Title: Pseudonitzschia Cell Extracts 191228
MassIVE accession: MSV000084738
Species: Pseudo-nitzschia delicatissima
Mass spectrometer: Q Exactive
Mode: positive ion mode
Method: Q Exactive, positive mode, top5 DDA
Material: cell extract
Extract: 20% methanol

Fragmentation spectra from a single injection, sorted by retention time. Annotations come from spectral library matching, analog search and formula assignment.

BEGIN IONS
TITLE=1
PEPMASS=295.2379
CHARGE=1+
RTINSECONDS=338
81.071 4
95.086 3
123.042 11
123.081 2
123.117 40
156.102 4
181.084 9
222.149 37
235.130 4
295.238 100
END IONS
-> C17H31N2O2+; most likely C17H30N2O2 as [M+H]+. No structure assigned.
Chance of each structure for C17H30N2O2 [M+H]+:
- CC1(C)CC(N2C(=O)CC(C(C)(C)C)C2=O)CC(C)(C)N1 (0.07)
- CCC(C)C1CC(=O)N(C2CC(C)(C)NC(C)(C)C2)C1=O (0.05)
- CCCCC1CC(=O)N(C2CC(C)(C)NC(C)(C)C2)C1=O (0.04)
- CC(C)CC1CC(=O)N(C2CC(C)(C)NC(C)(C)C2)C1=O (0.03)
- none of these (0.81)

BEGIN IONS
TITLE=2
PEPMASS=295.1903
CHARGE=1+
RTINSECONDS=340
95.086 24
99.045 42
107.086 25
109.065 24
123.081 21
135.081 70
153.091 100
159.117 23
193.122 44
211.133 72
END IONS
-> Ion formula C17H27O4+; adduct and structure open.

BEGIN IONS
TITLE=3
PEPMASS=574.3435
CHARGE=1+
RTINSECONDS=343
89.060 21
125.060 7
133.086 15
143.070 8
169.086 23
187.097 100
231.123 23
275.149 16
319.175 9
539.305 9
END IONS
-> Fragments: 275.149 C13H23O6+, 231.123 C11H19O5+, 187.097 C9H15O4+, 169.086 C9H13O3+, 133.086 C6H13O3+, 89.060 C4H9O2+. C25H52NO13+; most likely C25H48O13 as [M+NH4]+. No structure assigned.
Chance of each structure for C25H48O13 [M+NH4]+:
- O=C(O)CCCCCC(=O)OCCOCCOCCOCCOCCOCCOCCOCCOCCO (in silico) (0.19)
- none of these (0.81)

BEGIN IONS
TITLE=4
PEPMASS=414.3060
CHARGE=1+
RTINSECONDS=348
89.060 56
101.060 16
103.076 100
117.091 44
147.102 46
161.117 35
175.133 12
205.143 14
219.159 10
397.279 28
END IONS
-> Main product ions: 103.076 C5H11O2+, 89.060 C4H9O2+. C19H44NO8+; most likely C19H40O8 as [M+NH4]+. No structure assigned.

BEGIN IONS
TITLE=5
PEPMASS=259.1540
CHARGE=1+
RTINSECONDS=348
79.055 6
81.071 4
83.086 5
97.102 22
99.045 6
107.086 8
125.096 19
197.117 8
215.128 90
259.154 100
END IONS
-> Ion formula C13H23O5+; adduct and structure open.

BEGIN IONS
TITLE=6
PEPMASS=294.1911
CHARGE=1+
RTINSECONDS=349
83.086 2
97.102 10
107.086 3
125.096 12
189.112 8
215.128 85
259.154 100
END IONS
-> C13H28NO6+; most likely C13H24O6 as [M+NH4]+. No structure assigned.
Chance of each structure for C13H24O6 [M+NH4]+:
- bis(2-hydroxyethyl) nonanedioate, O=C(CCCCCCCC(=O)OCCO)OCCO (0.43)
- 9-[2-(2-hydroxyethoxy)ethoxy]-9-oxononanoic acid, O=C(O)CCCCCCCC(=O)OCCOCCO (0.18)
- bis(2-hydroxyethyl) 2,2-di(propan-2-yl)propanedioate, CC(C)C(C(=O)OCCO)(C(=O)OCCO)C(C)C (0.07)
- none of these (0.32)

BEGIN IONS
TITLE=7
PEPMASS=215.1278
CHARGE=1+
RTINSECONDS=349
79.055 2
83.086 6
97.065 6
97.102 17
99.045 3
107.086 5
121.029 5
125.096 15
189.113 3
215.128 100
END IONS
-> Assigned ions: 125.096 C8H13O+, 97.102 C7H13+, 97.065 C6H9O+, 83.086 C6H11+. Ion formula C11H19O4+; adduct and structure open.
Chance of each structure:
- Ethylene azelate, O=C1CCCCCCCC(=O)OCCO1 as [M+H]+ (0.51)
- 9-(2-hydroxyethoxy)-9-oxononanoic acid, O=C(O)CCCCCCCC(=O)OCCO as [M+H-H2O]+ (in silico) (0.05)
- none of these (0.44)

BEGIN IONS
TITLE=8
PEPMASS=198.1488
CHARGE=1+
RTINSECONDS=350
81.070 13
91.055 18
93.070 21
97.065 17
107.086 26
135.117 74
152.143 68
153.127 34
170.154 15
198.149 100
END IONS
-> Fragments: 153.127 C10H17O+, 152.143 C10H18N+, 135.117 C10H15+, 107.086 C8H11+. Ion formula C11H20NO2+; adduct and structure open.

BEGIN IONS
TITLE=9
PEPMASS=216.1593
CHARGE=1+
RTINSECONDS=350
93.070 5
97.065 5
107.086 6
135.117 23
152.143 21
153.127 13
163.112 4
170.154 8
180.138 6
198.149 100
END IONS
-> Fragments: 198.149 C11H20NO2+, 135.117 C10H15+. C11H22NO3+; most likely C11H21NO3 as [M+H]+. No structure assigned.
Chance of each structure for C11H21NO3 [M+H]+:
- 11-amino-11-oxoundecanoic acid, NC(=O)CCCCCCCCCC(=O)O (in silico) (0.19)
- 11-amino-2-oxoundecanoic acid, NCCCCCCCCCC(=O)C(=O)O (0.03)
- none of these (0.78)

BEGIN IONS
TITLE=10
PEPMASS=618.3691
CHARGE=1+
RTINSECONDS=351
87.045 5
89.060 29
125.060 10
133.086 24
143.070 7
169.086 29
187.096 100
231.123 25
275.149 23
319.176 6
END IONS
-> Peaks explained: 231.123 C11H19O5+, 187.096 C9H15O4+, 169.086 C9H13O3+, 89.060 C4H9O2+. C27H56NO14+; most likely C27H52O14 as [M+NH4]+. No structure assigned.
Chance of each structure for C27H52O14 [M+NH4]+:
- O=C(O)CCCCCC(=O)OCCOCCOCCOCCOCCOCCOCCOCCOCCOCCO (in silico) (0.16)
- none of these (0.84)

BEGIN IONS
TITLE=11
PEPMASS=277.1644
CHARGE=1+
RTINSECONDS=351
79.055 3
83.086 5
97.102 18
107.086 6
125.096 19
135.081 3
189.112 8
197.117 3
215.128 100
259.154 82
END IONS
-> C13H25O6+; most likely C13H24O6 as [M+H]+. No structure assigned.
Chance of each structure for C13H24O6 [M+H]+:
- bis(2-hydroxyethyl) nonanedioate, O=C(CCCCCCCC(=O)OCCO)OCCO (0.48)
- 9-[2-(2-hydroxyethoxy)ethoxy]-9-oxononanoic acid, O=C(O)CCCCCCCC(=O)OCCOCCO (0.10)
- none of these (0.42)

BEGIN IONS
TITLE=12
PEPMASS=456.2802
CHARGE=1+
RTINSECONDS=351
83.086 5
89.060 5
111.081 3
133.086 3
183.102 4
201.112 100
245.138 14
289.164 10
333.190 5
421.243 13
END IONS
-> Fragments: 245.138 C12H21O5+, 201.112 C10H17O4+, 83.086 C6H11+. C20H42NO10+; most likely C20H38O10 as [M+NH4]+. No structure assigned.
Chance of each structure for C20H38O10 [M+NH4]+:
- O=C(O)CCCCCCC(=O)OCCOCCOCCOCCOCCOCCO (in silico) (0.18)
- none of these (0.82)

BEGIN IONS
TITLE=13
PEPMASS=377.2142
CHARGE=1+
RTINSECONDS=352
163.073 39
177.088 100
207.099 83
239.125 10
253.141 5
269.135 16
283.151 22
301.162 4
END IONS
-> Peaks explained: 283.151 C11H19N6O3+, 253.141 C9H21N2O6+, 239.125 C8H19N2O6+. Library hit: COCN(CO)c1nc(N(COC)COC)nc(N(COC)COC)n1; C14H28N6O6; [M+H]+.

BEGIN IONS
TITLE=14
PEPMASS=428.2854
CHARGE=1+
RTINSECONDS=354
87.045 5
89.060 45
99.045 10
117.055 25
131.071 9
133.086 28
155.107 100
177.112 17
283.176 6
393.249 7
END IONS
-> Main product ions: 177.112 C8H17O4+, 155.107 C9H15O2+, 133.086 C6H13O3+, 117.055 C5H9O3+, 99.045 C5H7O2+, 89.060 C4H9O2+. C19H42NO9+; most likely C19H38O9 as [M+NH4]+. No structure assigned.

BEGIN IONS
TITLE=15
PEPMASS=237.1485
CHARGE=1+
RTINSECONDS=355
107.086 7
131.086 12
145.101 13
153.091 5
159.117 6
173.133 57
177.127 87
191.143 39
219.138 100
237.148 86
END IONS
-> Ion formula C14H21O3+; adduct and structure open.

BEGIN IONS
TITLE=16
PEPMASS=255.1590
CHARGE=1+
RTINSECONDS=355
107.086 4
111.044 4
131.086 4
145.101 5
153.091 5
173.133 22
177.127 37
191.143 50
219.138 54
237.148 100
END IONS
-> Fragments: 237.148 C14H21O3+, 219.138 C14H19O2+, 191.143 C13H19O+, 177.127 C12H17O+. C14H23O4+; most likely C14H22O4 as [M+H]+. No structure assigned.

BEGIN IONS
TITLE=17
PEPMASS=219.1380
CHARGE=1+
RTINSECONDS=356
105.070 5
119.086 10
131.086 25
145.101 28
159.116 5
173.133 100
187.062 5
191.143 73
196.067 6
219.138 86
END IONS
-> Ion formula C14H19O2+; adduct and structure open. May be an in-source fragment of 15.

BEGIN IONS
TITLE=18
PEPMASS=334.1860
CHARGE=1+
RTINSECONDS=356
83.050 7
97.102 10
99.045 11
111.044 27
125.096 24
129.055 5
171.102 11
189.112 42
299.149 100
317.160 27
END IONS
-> C15H28NO7+; most likely C15H24O7 as [M+NH4]+. No structure assigned.
Chance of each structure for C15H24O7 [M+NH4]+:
- O=C(O)CCCCCCCC(=O)OC1COC2C(O)COC12 (in silico) (0.13)
- none of these (0.87)

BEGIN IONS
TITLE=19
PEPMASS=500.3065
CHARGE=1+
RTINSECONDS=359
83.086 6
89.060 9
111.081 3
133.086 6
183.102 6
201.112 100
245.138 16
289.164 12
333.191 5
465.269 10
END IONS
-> Peaks explained: 245.138 C12H21O5+, 201.112 C10H17O4+. C22H46NO11+; most likely C22H42O11 as [M+NH4]+. No structure assigned.

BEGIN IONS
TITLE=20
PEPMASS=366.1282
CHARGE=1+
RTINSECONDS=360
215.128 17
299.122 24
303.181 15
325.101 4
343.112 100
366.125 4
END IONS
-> No confident match or formula.

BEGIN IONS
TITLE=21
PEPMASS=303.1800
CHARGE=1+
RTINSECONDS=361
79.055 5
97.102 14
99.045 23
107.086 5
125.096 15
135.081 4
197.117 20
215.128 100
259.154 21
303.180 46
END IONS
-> Ion formula C15H27O6+; adduct and structure open.

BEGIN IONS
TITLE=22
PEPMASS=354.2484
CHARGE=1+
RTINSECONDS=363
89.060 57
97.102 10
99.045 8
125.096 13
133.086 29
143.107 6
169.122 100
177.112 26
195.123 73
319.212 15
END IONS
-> Fragment formulas: 195.123 C8H19O5+, 169.122 C10H17O2+, 133.086 C6H13O3+, 89.060 C4H9O2+. C16H36NO7+; most likely C16H32O7 as [M+NH4]+. No structure assigned.

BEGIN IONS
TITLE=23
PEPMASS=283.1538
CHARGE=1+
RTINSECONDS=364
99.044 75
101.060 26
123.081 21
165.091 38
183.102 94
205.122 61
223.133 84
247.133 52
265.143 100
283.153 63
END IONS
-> No annotation.

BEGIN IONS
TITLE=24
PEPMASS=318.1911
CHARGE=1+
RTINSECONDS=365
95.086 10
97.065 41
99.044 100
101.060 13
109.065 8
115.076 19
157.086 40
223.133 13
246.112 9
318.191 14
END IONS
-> C15H28NO6+; most likely C15H24O6 as [M+NH4]+. No structure assigned.

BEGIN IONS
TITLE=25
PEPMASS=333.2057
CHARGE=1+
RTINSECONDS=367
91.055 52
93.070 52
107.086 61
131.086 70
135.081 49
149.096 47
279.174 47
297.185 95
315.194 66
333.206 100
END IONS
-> Ion formula C20H29O4+; adduct and structure open.

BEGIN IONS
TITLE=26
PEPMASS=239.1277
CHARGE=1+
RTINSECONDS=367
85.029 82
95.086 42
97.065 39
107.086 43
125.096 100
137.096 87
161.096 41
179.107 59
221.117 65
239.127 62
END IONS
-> C13H19O4+; most likely C13H18O4 as [M+H]+. No structure assigned.

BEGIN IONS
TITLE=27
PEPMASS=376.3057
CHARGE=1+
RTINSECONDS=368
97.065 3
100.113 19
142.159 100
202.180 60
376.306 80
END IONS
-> Best ion formula, uncertain: C20H42NO5+.

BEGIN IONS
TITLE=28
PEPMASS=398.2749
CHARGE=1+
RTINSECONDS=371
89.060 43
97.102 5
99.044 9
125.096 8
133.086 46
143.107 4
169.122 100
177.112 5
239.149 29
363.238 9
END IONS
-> Fragments: 169.122 C10H17O2+, 133.086 C6H13O3+, 89.060 C4H9O2+. C18H40NO8+; most likely C18H36O8 as [M+NH4]+. No structure assigned.

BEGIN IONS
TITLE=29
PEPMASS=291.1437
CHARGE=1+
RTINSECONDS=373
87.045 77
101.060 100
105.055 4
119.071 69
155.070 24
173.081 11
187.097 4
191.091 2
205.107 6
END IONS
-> C13H23O7+; most likely C13H22O7 as [M+H]+. No structure assigned.
Chance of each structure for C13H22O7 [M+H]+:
- COC(=O)CC(C)OC(=O)CC(C)OC(=O)CC(C)O (0.34)
- none of these (0.66)

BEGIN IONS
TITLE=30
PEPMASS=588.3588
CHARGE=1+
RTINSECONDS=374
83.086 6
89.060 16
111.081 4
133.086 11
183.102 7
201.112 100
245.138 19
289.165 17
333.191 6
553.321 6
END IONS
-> C26H54NO13+; most likely C26H50O13 as [M+NH4]+. No structure assigned. Class: Fatty Acyls.
Chance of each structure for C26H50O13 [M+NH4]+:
- O=C(CCCCCCC(=O)OCCOCCOCCOCCOCCO)OCCOCCOCCOCCO (in silico) (0.19)
- none of these (0.81)
